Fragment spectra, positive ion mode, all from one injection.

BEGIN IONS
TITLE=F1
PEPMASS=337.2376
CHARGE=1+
57.071 189 C4H9+
67.055 266 C5H7+
79.055 303 C6H7+
81.071 415 C6H9+
91.055 203 C7H7+
93.071 343 C7H9+
95.086 458 C7H11+
105.070 562 C8H9+
107.086 328 C8H11+
109.102 234 C8H13+
117.070 120 C9H9+
119.086 348 C9H11+
121.102 235 C9H13+
131.086 240 C10H11+
133.101 277 C10H13+
135.081 135 C9H11O+
143.086 193 C11H11+ (C9H22O4 lost)
145.101 188 C11H13+ (C9H20O4 lost)
147.117 154 C11H15+ (C9H18O4 lost)
153.091 195 C9H13O2+ (C11H20O2 lost)
157.101 239 C12H13+ (C8H20O4 lost)
159.117 300 C12H15+ (C8H18O4 lost)
161.133 425 C12H17+ (C8H16O4 lost)
171.117 143 C13H15+ (C7H18O4 lost)
173.133 117 C13H17+ (C7H16O4 lost)
199.148 302
217.159 362 C15H21O+ (C5H12O3 lost)
235.169 999 C15H23O2+ (C5H10O2 lost)
END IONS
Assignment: The ion is C20H33O4+. CE 27.5.

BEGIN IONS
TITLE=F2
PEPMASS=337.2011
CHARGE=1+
55.055 112 C4H7+
67.055 125 C5H7+
69.071 117 C5H9+
79.055 108 C6H7+
81.071 297 C6H9+
91.055 171 C7H7+
93.070 256 C7H9+
95.086 218 C7H11+
105.070 447 C8H9+
107.086 235 C8H11+
117.070 120 C9H9+
119.086 284 C9H11+
121.102 114 C9H13+
129.070 158 C10H9+
131.086 307 C10H11+
133.102 225 C10H13+
142.078 158 C11H10+•
143.086 480 C11H11+ (C8H18O5 lost)
145.101 236 C11H13+ (C8H16O5 lost)
147.117 154 C11H15+ (C8H14O5 lost)
157.101 540 C12H13+ (C7H16O5 lost)
159.117 304 C12H15+ (C7H14O5 lost)
171.117 202 C13H15+ (C6H14O5 lost)
173.133 203 C13H17+ (C6H12O5 lost)
189.164 151 C14H21+ (C5H8O5 lost)
199.148 999 C15H19+ (C4H10O5 lost)
217.159 668 C15H21O+ (C4H8O4 lost)
235.169 290 C15H23O2+ (C4H6O3 lost)
END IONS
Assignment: Ion C19H29O5+, likely [M+H]+ of C19H28O5; structure open. CE 27.5.

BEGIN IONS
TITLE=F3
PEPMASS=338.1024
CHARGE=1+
72.045 39
93.070 11
176.062 11
177.070 118 C14H9+ (C5H7NO5 lost)
179.086 49 C14H11+ (C5H5NO5 lost)
189.070 43 C15H9+ (C4H7NO5 lost)
204.081 17
205.065 454 C15H9O+ (C4H7NO4 lost)
207.081 45 C15H11O+ (C4H5NO4 lost)
217.065 14
222.071 12
222.092 67 C15H12NO+ (C4H4O4 lost)
232.075 14
233.060 288 C16H9O2+ (C3H7NO3 lost)
235.076 544 C16H11O2+ (C3H5NO3 lost)
237.090 13
245.061 18
250.087 24
251.070 42 C16H11O3+ (C3H5NO2 lost)
262.087 21
263.070 936 C17H11O3+ (C2H5NO2 lost)
280.097 124 C17H14NO3+ (C2H2O2 lost)
290.081 81 C18H12NO3+ (CH4O2 lost)
293.081 999 C18H13O4+ (CH3NO lost)
294.084 23
308.092 113 C18H14NO4+ (CH2O lost)
321.075 18
338.102 35 precursor
END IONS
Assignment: The ion is C19H16NO5+. CE 27.5.

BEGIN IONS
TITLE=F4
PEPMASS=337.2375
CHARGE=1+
55.055 804 C4H7+
67.055 387 C5H7+
69.071 604 C5H9+
71.050 291 C4H7O+
79.055 265 C6H7+
81.071 756 C6H9+
83.050 175 C5H7O+
91.055 228 C7H7+
93.070 665 C7H9+
95.086 678 C7H11+
97.065 169 C6H9O+
97.102 999 C7H13+
105.070 356 C8H9+
107.086 597 C8H11+
109.102 493 C8H13+
119.086 298 C9H11+
121.101 446 C9H13+
125.096 223 C8H13O+
133.101 264 C10H13+
135.117 291 C10H15+
139.112 256 C9H15O+ (C11H18O3 lost)
143.107 230 C8H15O2+ (C12H18O2 lost)
145.101 202 C11H13+ (C9H20O4 lost)
149.133 174 C11H17+ (C9H16O4 lost)
163.112 208 C11H15O+ (C9H18O3 lost)
301.217 268 C20H29O2+ (2 H2O lost)
319.227 274
337.239 186 precursor
END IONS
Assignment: The ion is C20H33O4+. CE 27.5.

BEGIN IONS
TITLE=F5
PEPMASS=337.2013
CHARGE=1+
67.055 388 C5H7+
69.071 257 C5H9+
79.055 280 C6H7+
81.071 472 C6H9+
91.055 322 C7H7+
93.071 492 C7H9+
95.086 506 C7H11+
105.070 506 C8H9+
107.086 553 C8H11+
109.102 328 C8H13+
119.086 540 C9H11+
121.101 422 C9H13+
131.086 252 C10H11+
133.101 408 C10H13+
135.117 298 C10H15+
143.086 357 C11H11+ (C8H18O5 lost)
145.101 259 C11H13+ (C8H16O5 lost)
147.117 249 C11H15+ (C8H14O5 lost)
157.102 398 C12H13+ (C7H16O5 lost)
159.117 380 C12H15+ (C7H14O5 lost)
171.117 234 C13H15+ (C6H14O5 lost)
173.133 253 C13H17+ (C6H12O5 lost)
199.149 555
217.159 260
273.186 542 C18H25O2+ (CH2O2 + H2O lost)
291.198 230
319.191 999
319.228 285
END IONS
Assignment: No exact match. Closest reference: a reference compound, CC1C2=CC(=O)OC2(O)CC2C1C(O)CC1C(C)(CO)CCCC21C ([M+H]+ 351.2166), shifted by -14.0157 (-CH2). Formula C19H28O5, [M+H]+. The scaffold is a hypothesis. CE 27.5.

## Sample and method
Source given for the study: Laurus nobilis
MS platform: Q Exactive
Data set: Reference metabolome of Laurus nobilis, several tissues, redundant spectra removed
